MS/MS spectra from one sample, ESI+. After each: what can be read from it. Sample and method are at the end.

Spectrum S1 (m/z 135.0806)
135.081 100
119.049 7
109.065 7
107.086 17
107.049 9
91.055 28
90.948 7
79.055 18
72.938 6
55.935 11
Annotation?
Composition C9H11O+; not identified further. tR 1.1 min.
Assigned peaks: m/z 79.055 C6H7+ (loss of C3H4O) | m/z 91.055 C7H7+ (loss of C2H4O) | m/z 107.049 C7H7O+ (loss of C2H4) | m/z 107.086 C8H11+ (loss of CO) | m/z 109.065 C7H9O+ (loss of C2H2) | m/z 119.049 C8H7O+ (loss of CH4) | m/z 135.081 C9H11O+ precursor

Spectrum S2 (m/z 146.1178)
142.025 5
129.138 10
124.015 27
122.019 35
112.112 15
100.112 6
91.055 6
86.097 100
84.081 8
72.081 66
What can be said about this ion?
Composition C7H16NO2+; not identified further. tR 0.8 min.
Assigned peaks: m/z 72.081 C4H10N+ (loss of C3H6O2) | m/z 84.081 C5H10N+ (loss of C2H6O2) | m/z 86.097 C5H12N+ (loss of C2H4O2) | m/z 100.112 C6H14N+ (loss of CH2O2)

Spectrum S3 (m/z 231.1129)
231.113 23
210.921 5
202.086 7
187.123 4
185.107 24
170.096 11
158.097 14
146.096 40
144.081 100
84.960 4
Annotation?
Ion C13H15N2O2+, likely [M+H]+ of C13H14N2O2; structure open. tR 1.7 min.
Assigned peaks: m/z 144.081 C10H10N+ (loss of C3H5NO2) | m/z 146.096 C10H12N+ (loss of C3H3NO2) | m/z 158.097 C11H12N+ (loss of C2H3NO2) | m/z 170.096 C12H12N+ (loss of CH3NO2) | m/z 185.107 C12H13N2+ (loss of CH2O2) | m/z 187.123 C12H15N2+ (loss of CO2) | m/z 202.086 C12H12NO2+ (loss of CH3N) | m/z 231.113 C13H15N2O2+ precursor

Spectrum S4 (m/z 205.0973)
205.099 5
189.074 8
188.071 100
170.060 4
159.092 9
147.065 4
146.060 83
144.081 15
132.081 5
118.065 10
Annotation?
[M+H]+ of Tryptophan (C11H12N2O2); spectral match. NC(Cc1c[nH]c2ccccc12)C(=O)O The isomer O=C(O)CNCc1c[nH]c2ccccc12 fits about as well. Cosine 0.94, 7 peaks. tR 0.8 min.
Assigned peaks: m/z 118.065 C8H8N+ (loss of C3H5NO2) | m/z 132.081 C9H10N+ (loss of C2H3NO2) | m/z 144.081 C10H10N+ (loss of CH3NO2) | m/z 146.060 C9H8NO+ (loss of C2H5NO) | m/z 159.092 C10H11N2+ (loss of CH2O2) | m/z 170.060 C11H8NO+ (loss of H2O + NH3) | m/z 188.071 C11H10NO2+ (loss of NH3) | m/z 205.099 C11H13N2O2+ precursor

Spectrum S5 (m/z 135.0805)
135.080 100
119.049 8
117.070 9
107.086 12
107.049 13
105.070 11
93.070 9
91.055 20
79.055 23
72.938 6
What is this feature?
Composition C9H11O+; not identified further. tR 2.0 min.
Structure candidates for C9H12O2 [M+H-H2O]+, most likely first: 3a-hydroxy-5,6,7,7a-tetrahydro-4H-inden-1-one, O=C1C=CC2(O)CCCCC12 5% | 7-hydroxy-3a,4,5,6,7,7a-hexahydroinden-1-one, O=C1C=CC2CCCC(O)C12 3% | 3-(cyclohexen-1-yl)prop-2-enoic acid, O=C(O)C=CC1=CCCCC1 3% | something else 89%
Assigned peaks: m/z 79.055 C6H7+ (loss of C3H4O) | m/z 91.055 C7H7+ (loss of C2H4O) | m/z 93.070 C7H9+ (loss of C2H2O) | m/z 105.070 C8H9+ (loss of CH2O) | m/z 107.049 C7H7O+ (loss of C2H4) | m/z 107.086 C8H11+ (loss of CO) | m/z 117.070 C9H9+ (loss of H2O) | m/z 119.049 C8H7O+ (loss of CH4) | m/z 135.080 C9H11O+ precursor

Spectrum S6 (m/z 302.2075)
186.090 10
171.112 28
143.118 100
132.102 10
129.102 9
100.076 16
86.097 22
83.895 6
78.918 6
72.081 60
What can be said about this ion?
Ion C14H28N3O4+, likely [M+H]+ of C14H27N3O4; structure open. tR 2.1 min.
Structure candidates for C14H27N3O4 [M+H]+, most likely first: Ala-Val-Ile, CCC(C)C(NC(=O)C(NC(=O)C(C)N)C(C)C)C(=O)O 17% | Ala-Val-Leu, CC(C)CC(NC(=O)C(NC(=O)C(C)N)C(C)C)C(=O)O 12% | something else 71%
Assigned peaks: m/z 72.081 C4H10N+ | m/z 86.097 C5H12N+ | m/z 100.076 C5H10NO+ | m/z 129.102 C6H13N2O+ | m/z 132.102 C6H14NO2+ | m/z 143.118 C7H15N2O+ | m/z 171.112 C8H15N2O2+

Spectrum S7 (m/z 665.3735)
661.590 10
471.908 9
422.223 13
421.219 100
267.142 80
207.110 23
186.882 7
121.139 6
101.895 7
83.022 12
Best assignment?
Not annotated. tR 1.9 min.

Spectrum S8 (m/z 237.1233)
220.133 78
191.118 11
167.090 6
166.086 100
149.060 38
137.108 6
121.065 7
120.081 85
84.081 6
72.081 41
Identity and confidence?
Ion C12H17N2O3+, likely [M+H]+ of C12H16N2O3; structure open. tR 0.9 min.
Structure candidates for C12H16N2O3 [M+H]+, most likely first: Ala-phe, CC(N)C(=O)NC(Cc1ccccc1)C(=O)O 16% | beta-Ala-Phe, NCCC(=O)NC(Cc1ccccc1)C(=O)O 10% | 2-[[2-(methylamino)acetyl]amino]-3-phenylpropanoic acid, CNCC(=O)NC(Cc1ccccc1)C(=O)O (in silico) 3% | something else 71%
Assigned peaks: m/z 72.081 C4H10N+ | m/z 84.081 C5H10N+ | m/z 120.081 C8H10N+ | m/z 121.065 C8H9O+ | m/z 137.108 C8H13N2+ | m/z 149.060 C9H9O2+ (loss of C3H8N2O) | m/z 166.086 C9H12NO2+ (loss of C3H5NO) | m/z 191.118 C11H15N2O+ (loss of CH2O2)

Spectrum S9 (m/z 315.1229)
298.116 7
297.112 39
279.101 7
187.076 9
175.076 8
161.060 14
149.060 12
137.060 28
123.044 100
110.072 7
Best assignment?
Ion C18H19O5+, likely [M+H]+ of C18H18O5; structure open. tR 0.7 min.
Assigned peaks: m/z 123.044 C7H7O2+ | m/z 137.060 C8H9O2+ | m/z 149.060 C9H9O2+ | m/z 161.060 C10H9O2+ | m/z 175.076 C11H11O2+ | m/z 187.076 C12H11O2+ | m/z 279.101 C18H15O3+ (loss of 2 H2O) | m/z 297.112 C18H17O4+ (loss of H2O)

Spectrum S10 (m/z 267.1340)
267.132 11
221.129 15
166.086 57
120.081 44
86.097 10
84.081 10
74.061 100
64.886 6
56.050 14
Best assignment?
Putatively H-Thr-Phe-OH (C13H18N2O4, [M+H]+): C(C)(O)C(N)C(=O)NC(Cc1ccccc1)C(=O)O. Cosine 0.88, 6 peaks. tR 1.0 min.
Assigned peaks: m/z 56.050 C3H6N+ | m/z 74.061 C3H8NO+ | m/z 84.081 C5H10N+ | m/z 86.097 C5H12N+ | m/z 120.081 C8H10N+ phenylalanine immonium | m/z 166.086 C9H12NO2+ (*NC(Cc1ccccc1)C(=O)O) | m/z 221.129 C12H17N2O2+ (loss of CH2O2) | m/z 267.132 C13H19N2O4+ precursor

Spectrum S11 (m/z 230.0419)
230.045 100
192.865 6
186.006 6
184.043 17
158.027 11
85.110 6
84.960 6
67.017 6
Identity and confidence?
No confident match or formula. tR 1.5 min.

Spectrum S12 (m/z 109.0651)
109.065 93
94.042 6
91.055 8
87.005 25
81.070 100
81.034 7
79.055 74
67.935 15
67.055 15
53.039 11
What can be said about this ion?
Composition C7H9O+; not identified further. tR 2.1 min.
Structure candidates for C7H8O [M+H]+, most likely first: Benzyl alcohol, OCc1ccccc1 7% | 2-propenylfuran, CC=Cc1ccco1 4% | something else 89%
Assigned peaks: m/z 53.039 C4H5+ (loss of C3H4O) | m/z 67.055 C5H7+ (loss of C2H2O) | m/z 79.055 C6H7+ (loss of CH2O) | m/z 81.034 C5H5O+ (loss of C2H4) | m/z 81.070 C6H9+ (loss of CO) | m/z 91.055 C7H7+ (loss of H2O) | m/z 109.065 C7H9O+ precursor

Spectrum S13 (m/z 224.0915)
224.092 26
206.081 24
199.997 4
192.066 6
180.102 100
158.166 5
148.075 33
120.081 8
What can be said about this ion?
Ion C11H14NO4+, likely [M+H]+ of C11H13NO4; structure open. tR 2.1 min.
Assigned peaks: m/z 120.081 C8H10N+ | m/z 148.075 C9H10NO+ (loss of C2H4O3) | m/z 180.102 C10H14NO2+ (loss of CO2) | m/z 192.066 C10H10NO3+ (loss of CH4O) | m/z 206.081 C11H12NO3+ (loss of H2O) | m/z 224.092 C11H14NO4+ precursor

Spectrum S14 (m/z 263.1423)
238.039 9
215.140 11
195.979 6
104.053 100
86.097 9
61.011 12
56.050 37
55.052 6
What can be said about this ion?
Ion C11H23N2O3S+, likely [M+H]+ of C11H22N2O3S; structure open. tR 1.7 min.
Structure candidates for C11H22N2O3S [M+H]+, most likely first: methionylisoleucine, CCC(C)C(NC(=O)C(N)CCSC)C(=O)O 30% | Met-Leu, CSCCC(N)C(=O)NC(CC(C)C)C(=O)O 17% | something else 53%
Assigned peaks: m/z 56.050 C3H6N+ | m/z 61.011 C2H5S+ | m/z 86.097 C5H12N+ | m/z 104.053 C4H10NS+ | m/z 215.140 C10H19N2O3+ (loss of CH4S)

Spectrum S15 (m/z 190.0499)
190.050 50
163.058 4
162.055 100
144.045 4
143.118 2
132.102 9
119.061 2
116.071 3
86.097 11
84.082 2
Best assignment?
Ion C10H8NO3+, likely [M+H]+ of C10H7NO3; structure open. Class: Quinolines and derivatives. tR 0.7 min.
Structure candidates for C10H7NO3 [M+H]+, most likely first: Kynurenic acid, O=C(O)c1cc(=O)c2ccccc2[nH]1 30% | 8-hydroxy-2-quinolinecarboxylic acid, O=C(O)c1ccc2cccc(O)c2n1 9% | something else 61%
Assigned peaks: m/z 162.055 C9H8NO2+ (loss of CO) | m/z 190.050 C10H8NO3+ precursor

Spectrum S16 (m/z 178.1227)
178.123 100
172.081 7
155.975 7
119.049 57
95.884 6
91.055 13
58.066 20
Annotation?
Composition C11H16NO+; not identified further. tR 1.7 min.
Structure candidates for C11H16NO [M]+, most likely first: (3-formylphenyl)methyl-trimethylazanium, C[N+](C)(C)Cc1cccc(C=O)c1 34% | (2-formylphenyl)methyl-trimethylazanium, C[N+](C)(C)Cc1ccccc1C=O 27% | trimethyl(phenacyl)azanium, C[N+](C)(C)CC(=O)c1ccccc1 16% | (4-formylphenyl)methyl-trimethylazanium, C[N+](C)(C)Cc1ccc(C=O)cc1 4% | something else 19%
Assigned peaks: m/z 58.066 C3H8N+ | m/z 91.055 C7H7+ (loss of C4H9NO) | m/z 119.049 C8H7O+ (loss of C3H9N) | m/z 178.123 C11H16NO+ precursor

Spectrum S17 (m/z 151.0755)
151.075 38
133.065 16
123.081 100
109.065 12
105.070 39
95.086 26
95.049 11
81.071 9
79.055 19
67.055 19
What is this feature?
Composition C9H11O2+; not identified further. tR 2.1 min.
Structure candidates for C9H12O3 [M+H-H2O]+, most likely first: 4-(cyclopenten-1-yl)-4-oxobutanoic acid, O=C(O)CCC(=O)C1=CCCC1 12% | 3-(4-oxocyclohex-2-en-1-yl)propanoic acid, O=C(O)CCC1C=CC(=O)CC1 8% | something else 80%
Assigned peaks: m/z 67.055 C5H7+ (loss of C4H4O2) | m/z 79.055 C6H7+ (loss of C3H4O2) | m/z 81.071 C6H9+ (loss of C3H2O2) | m/z 95.049 C6H7O+ (loss of C3H4O) | m/z 95.086 C7H11+ (loss of C2O2) | m/z 105.070 C8H9+ (loss of CH2O2) | m/z 109.065 C7H9O+ (loss of C2H2O) | m/z 123.081 C8H11O+ (loss of CO) | m/z 133.065 C9H9O+ (loss of H2O) | m/z 151.075 C9H11O2+ precursor

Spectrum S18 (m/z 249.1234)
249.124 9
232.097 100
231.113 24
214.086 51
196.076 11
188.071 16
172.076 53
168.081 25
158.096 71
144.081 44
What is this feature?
Ion C13H17N2O3+, likely [M+H]+ of C13H16N2O3; structure open. tR 1.0 min.
Structure candidates for C13H16N2O3 [M+H]+, most likely first: 2-amino-3-[2-(2-hydroxyethyl)-1H-indol-3-yl]propanoic acid, NC(Cc1c(CCO)[nH]c2ccccc12)C(=O)O 19% | NC(CC12OCCC1Nc1ccccc12)C(=O)O 3% | NC(CC12CCOC1Nc1ccccc12)C(=O)O 3% | something else 75%
Assigned peaks: m/z 144.081 C10H10N+ | m/z 158.096 C11H12N+ (loss of C2H5NO3) | m/z 168.081 C12H10N+ (loss of CH7NO3) | m/z 172.076 C11H10NO+ (loss of C2H7NO2) | m/z 188.071 C11H10NO2+ (loss of C2H7NO) | m/z 196.076 C13H10NO+ (loss of 2 H2O + NH3) | m/z 214.086 C13H12NO2+ (loss of H2O + NH3) | m/z 231.113 C13H15N2O2+ (loss of H2O) | m/z 232.097 C13H14NO3+ (loss of NH3) | m/z 249.124 C13H17N2O3+ precursor

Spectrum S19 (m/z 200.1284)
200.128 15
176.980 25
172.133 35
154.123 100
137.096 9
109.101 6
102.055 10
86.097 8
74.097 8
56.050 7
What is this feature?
Composition C10H18NO3+; not identified further. tR 1.0 min.
Assigned peaks: m/z 56.050 C3H6N+ | m/z 74.097 C4H12N+ | m/z 86.097 C5H12N+ | m/z 102.055 C4H8NO2+ (loss of C6H10O) | m/z 109.101 C8H13+ (loss of C2H5NO3) | m/z 137.096 C9H13O+ (loss of CH5NO2) | m/z 154.123 C9H16NO+ (loss of CH2O2) | m/z 172.133 C9H18NO2+ (loss of CO) | m/z 200.128 C10H18NO3+ precursor

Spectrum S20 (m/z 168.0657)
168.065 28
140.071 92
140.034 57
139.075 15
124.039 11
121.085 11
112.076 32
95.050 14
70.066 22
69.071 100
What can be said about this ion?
Composition C8H10NO3+; not identified further. tR 0.7 min.
Assigned peaks: m/z 69.071 C5H9+ (loss of C3HNO3) | m/z 70.066 C4H8N+ (loss of C4H2O3) | m/z 95.050 C6H7O+ (loss of C2H3NO2) | m/z 112.076 C6H10NO+ (loss of C2O2) | m/z 124.039 C6H6NO2+ (loss of C2H4O) | m/z 140.034 C6H6NO3+ (loss of C2H4) | m/z 140.071 C7H10NO2+ (loss of CO) | m/z 168.065 C8H10NO3+ precursor

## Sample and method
Organism or sample type: Rattus norvegicus
Instrument: Q Exactive
Preparation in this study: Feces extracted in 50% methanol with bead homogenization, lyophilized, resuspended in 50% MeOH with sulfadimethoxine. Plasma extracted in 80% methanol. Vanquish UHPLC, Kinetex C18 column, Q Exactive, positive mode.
Treatment: prebiotic diet (GOS and polydextrose)
Time: time point 2
Strain: Sprague Dawley
Material: feces
Extract: methanol-water methanol-water (1:1)
Method: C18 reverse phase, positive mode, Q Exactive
Latitude and longitude as deposited: 42.06 N, 87.67 W
Project: ONR Primary - Stool and Plasma
Accession: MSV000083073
